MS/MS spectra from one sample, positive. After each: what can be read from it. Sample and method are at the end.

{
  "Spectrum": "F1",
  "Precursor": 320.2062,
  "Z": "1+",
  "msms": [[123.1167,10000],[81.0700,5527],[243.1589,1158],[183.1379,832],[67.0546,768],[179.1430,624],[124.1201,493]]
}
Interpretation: Likely formula C15H26O6 ([M+NH4]+, ion C15H30NO6+). Elutes at 5.3 min.
Peak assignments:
- 67.0546: C5H7+
- 81.0700: C6H9+
- 123.1167: C9H15+
- 179.1430: C12H19O+
- 183.1379: C11H19O2+
- 243.1589: C13H23O4+ (C2H7NO2 lost)
Ranked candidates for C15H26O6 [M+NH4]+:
- 2,2-bis(acetyloxymethyl)heptyl acetate, CCCCCC(COC(C)=O)(COC(C)=O)COC(C)=O (32%)
- (6,7-diacetyloxy-5-ethylheptyl) acetate, CCC(CCCCOC(C)=O)C(COC(C)=O)OC(C)=O (4%)
- CCCCCCC(OC(C)=O)C(COC(C)=O)OC(C)=O (in silico) (4%)
- other (60%)

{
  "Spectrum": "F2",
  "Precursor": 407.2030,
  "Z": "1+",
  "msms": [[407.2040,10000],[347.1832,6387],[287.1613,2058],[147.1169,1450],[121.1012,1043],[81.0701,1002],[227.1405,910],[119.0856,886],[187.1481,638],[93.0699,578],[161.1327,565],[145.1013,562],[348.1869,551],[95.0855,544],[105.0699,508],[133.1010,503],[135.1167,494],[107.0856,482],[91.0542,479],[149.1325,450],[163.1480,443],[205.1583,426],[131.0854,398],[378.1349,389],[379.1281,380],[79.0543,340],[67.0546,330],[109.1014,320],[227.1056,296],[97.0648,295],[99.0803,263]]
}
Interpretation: Likely formula C20H32O7 ([M+Na]+, ion C20H32NaO7+). Elutes at 5.3 min.
Peak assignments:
- 67.0546: C5H7+
- 79.0543: C6H7+
- 81.0701: C6H9+
- 91.0542: C7H7+
- 93.0699: C7H9+
- 95.0855: C7H11+
- 97.0648: C6H9O+
- 99.0803: C6H11O+
- 105.0699: C8H9+
- 107.0856: C8H11+
- 109.1014: C8H13+
- 119.0856: C9H11+
- 121.1012: C9H13+
- 131.0854: C10H11+
- 135.1167: C10H15+
- 145.1013: C11H13+
- 147.1169: C11H15+
- 149.1325: C11H17+
- 161.1327: C12H17+
- 163.1480: C12H19+
- 187.1481: C14H19+
- 205.1583: C14H21O+
- 227.1405: C14H20NaO+
- 287.1613: C16H24NaO3+
- 347.1832: C18H28NaO5+ (C2H4O2 lost)
- 407.2040: C20H32NaO7+ (precursor)

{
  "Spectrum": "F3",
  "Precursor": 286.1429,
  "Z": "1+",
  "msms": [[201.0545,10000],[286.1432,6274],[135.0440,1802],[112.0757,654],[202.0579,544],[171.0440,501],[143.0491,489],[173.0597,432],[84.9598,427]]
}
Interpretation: [M+H]+ of Piperine (C17H19NO3); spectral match. O=C(C=CC=Cc1ccc2c(c1)OCO2)N1CCCCC1. Elutes at 5.3 min.
Peak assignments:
- 112.0757: C6H10NO+ from *C(=O)N1CCCCC1
- 135.0440: C8H7O2+
- 143.0491: C10H7O+
- 171.0440: C11H7O2+
- 173.0597: C11H9O2+ from *C=CC=Cc1ccc2c(c1)OCO2
- 201.0545: C12H9O3+ from *C(=O)C=CC=Cc1ccc2c(c1)OCO2
- 286.1432: C17H20NO3+ (precursor)

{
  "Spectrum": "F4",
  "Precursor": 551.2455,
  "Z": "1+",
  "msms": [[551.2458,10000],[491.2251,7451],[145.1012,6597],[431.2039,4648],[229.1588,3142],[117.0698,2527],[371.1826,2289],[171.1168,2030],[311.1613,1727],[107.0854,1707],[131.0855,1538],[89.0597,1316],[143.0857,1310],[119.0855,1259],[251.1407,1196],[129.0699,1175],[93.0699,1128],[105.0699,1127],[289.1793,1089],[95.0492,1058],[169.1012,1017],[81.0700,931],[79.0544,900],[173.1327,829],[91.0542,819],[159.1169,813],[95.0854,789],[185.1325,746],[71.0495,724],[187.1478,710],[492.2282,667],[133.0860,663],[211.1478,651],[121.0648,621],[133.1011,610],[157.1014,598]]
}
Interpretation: Likely formula C26H40O11 ([M+Na]+, ion C26H40NaO11+). Elutes at 5.3 min.
Peak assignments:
- 71.0495: C4H7O+
- 79.0544: C6H7+
- 81.0700: C6H9+
- 89.0597: C4H9O2+
- 91.0542: C7H7+
- 93.0699: C7H9+
- 95.0492: C6H7O+
- 95.0854: C7H11+
- 105.0699: C8H9+
- 107.0854: C8H11+
- 117.0698: C9H9+
- 119.0855: C9H11+
- 121.0648: C8H9O+
- 129.0699: C10H9+
- 131.0855: C10H11+
- 143.0857: C11H11+
- 145.1012: C11H13+
- 157.1014: C12H13+
- 159.1169: C12H15+
- 169.1012: C13H13+
- 171.1168: C13H15+
- 173.1327: C13H17+
- 185.1325: C14H17+
- 187.1478: C14H19+
- 211.1478: C16H19+
- 229.1588: C16H21O+
- 251.1407: C16H20NaO+
- 289.1793: C18H25O3+
- 311.1613: C18H24NaO3+
- 371.1826: C20H28NaO5+
- 431.2039: C22H32NaO7+
- 491.2251: C24H36NaO9+ (C2H4O2 lost)
- 551.2458: C26H40NaO11+ (precursor)

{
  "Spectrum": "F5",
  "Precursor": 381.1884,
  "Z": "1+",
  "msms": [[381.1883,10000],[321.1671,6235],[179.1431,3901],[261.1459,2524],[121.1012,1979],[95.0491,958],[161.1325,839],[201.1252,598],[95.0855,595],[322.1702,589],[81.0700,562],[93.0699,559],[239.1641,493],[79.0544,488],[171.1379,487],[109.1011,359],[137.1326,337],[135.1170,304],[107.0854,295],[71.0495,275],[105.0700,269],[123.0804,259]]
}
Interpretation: Likely formula C18H30O7 ([M+Na]+, ion C18H30NaO7+). Elutes at 5.4 min.
Peak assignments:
- 71.0495: C4H7O+
- 79.0544: C6H7+
- 81.0700: C6H9+
- 93.0699: C7H9+
- 95.0491: C6H7O+
- 95.0855: C7H11+
- 105.0700: C8H9+
- 107.0854: C8H11+
- 109.1011: C8H13+
- 121.1012: C9H13+
- 123.0804: C8H11O+
- 135.1170: C10H15+
- 137.1326: C10H17+
- 161.1325: C12H17+
- 171.1379: C10H19O2+
- 179.1431: C12H19O+
- 201.1252: C12H18NaO+
- 239.1641: C14H23O3+
- 261.1459: C14H22NaO3+
- 321.1671: C16H26NaO5+ (C2H4O2 lost)
- 381.1883: C18H30NaO7+ (precursor)

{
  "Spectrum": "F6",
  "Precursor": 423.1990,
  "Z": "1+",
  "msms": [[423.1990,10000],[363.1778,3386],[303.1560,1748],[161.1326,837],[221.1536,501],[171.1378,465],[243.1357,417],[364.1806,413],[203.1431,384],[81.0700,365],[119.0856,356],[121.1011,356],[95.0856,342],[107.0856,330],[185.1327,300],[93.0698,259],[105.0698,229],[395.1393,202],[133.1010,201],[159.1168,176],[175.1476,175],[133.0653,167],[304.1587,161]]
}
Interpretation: Likely formula C20H32O8 ([M+Na]+, ion C20H32NaO8+). Elutes at 5.4 min.
Peak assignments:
- 81.0700: C6H9+
- 93.0698: C7H9+
- 95.0856: C7H11+
- 105.0698: C8H9+
- 107.0856: C8H11+
- 119.0856: C9H11+
- 121.1011: C9H13+
- 133.0653: C9H9O+
- 159.1168: C12H15+
- 161.1326: C12H17+
- 171.1378: C10H19O2+
- 175.1476: C13H19+
- 185.1327: C14H17+
- 203.1431: C14H19O+
- 221.1536: C14H21O2+
- 243.1357: C14H20NaO2+
- 303.1560: C16H24NaO4+
- 363.1778: C18H28NaO6+ (C2H4O2 lost)
- 423.1990: C20H32NaO8+ (precursor)

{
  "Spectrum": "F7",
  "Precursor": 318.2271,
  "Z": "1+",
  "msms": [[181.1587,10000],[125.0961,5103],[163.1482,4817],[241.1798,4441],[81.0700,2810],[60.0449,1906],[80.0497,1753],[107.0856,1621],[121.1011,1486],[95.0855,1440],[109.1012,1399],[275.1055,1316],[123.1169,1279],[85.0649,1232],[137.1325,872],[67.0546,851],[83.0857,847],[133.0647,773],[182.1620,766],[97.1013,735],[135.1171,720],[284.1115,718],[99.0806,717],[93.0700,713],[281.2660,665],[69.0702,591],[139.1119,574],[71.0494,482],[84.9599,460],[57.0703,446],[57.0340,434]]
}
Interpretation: Likely formula C16H28O5 ([M+NH4]+, ion C16H32NO5+). Elutes at 5.4 min.
Peak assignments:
- 57.0340: C3H5O+
- 57.0703: C4H9+
- 67.0546: C5H7+
- 69.0702: C5H9+
- 71.0494: C4H7O+
- 81.0700: C6H9+
- 83.0857: C6H11+
- 85.0649: C5H9O+
- 93.0700: C7H9+
- 95.0855: C7H11+
- 97.1013: C7H13+
- 99.0806: C6H11O+
- 107.0856: C8H11+
- 109.1012: C8H13+
- 121.1011: C9H13+
- 123.1169: C9H15+
- 125.0961: C8H13O+
- 133.0647: C9H9O+
- 135.1171: C10H15+
- 137.1325: C10H17+
- 139.1119: C9H15O+
- 163.1482: C12H19+
- 181.1587: C12H21O+
- 241.1798: C14H25O3+ (C2H7NO2 lost)

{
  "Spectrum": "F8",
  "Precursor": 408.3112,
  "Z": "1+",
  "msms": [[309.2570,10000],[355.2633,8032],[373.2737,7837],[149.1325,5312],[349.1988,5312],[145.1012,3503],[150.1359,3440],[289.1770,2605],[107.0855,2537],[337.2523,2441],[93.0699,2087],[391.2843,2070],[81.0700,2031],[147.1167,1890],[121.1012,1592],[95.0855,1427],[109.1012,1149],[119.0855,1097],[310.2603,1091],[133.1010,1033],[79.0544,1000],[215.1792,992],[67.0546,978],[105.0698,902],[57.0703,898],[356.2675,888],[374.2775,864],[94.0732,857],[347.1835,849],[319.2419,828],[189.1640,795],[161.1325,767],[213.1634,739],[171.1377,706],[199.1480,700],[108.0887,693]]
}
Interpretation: Tentative: 12-Ketolithocholic acid (C24H38O4, [M+NH4]+), CC(CCC(=O)O)C1CCC2C3CCC4CC(O)CCC4(C)C3CC(=O)C12C, or a close isomer. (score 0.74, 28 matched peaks). Elutes at 5.4 min.
Peak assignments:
- 67.0546: C5H7+
- 79.0544: C6H7+
- 81.0700: C6H9+
- 93.0699: C7H9+
- 95.0855: C7H11+
- 105.0698: C8H9+
- 107.0855: C8H11+
- 109.1012: C8H13+
- 119.0855: C9H11+
- 121.1012: C9H13+
- 145.1012: C11H13+
- 147.1167: C11H15+
- 149.1325: C11H17+
- 161.1325: C12H17+
- 199.1480: C15H19+
- 213.1634: C16H21+
- 215.1792: C16H23+
- 309.2570: C23H33+ (CH9NO4 lost)
- 337.2523: C24H33O+ (H9NO3 lost)
- 355.2633: C24H35O2+ (2 H2O + NH3 lost)
- 373.2737: C24H37O3+ (H2O + NH3 lost)
- 391.2843: C24H39O4+ (NH3 lost)

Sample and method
Organism or sample type: Homo sapiens
Acquired on: Q Exactive
Study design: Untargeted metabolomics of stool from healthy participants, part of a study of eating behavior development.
Extract: ethanol-water (9:1)
Method: C18 RP-UHPLC, Q Exactive, positive mode
Material: stool
Clinical group: healthy
Data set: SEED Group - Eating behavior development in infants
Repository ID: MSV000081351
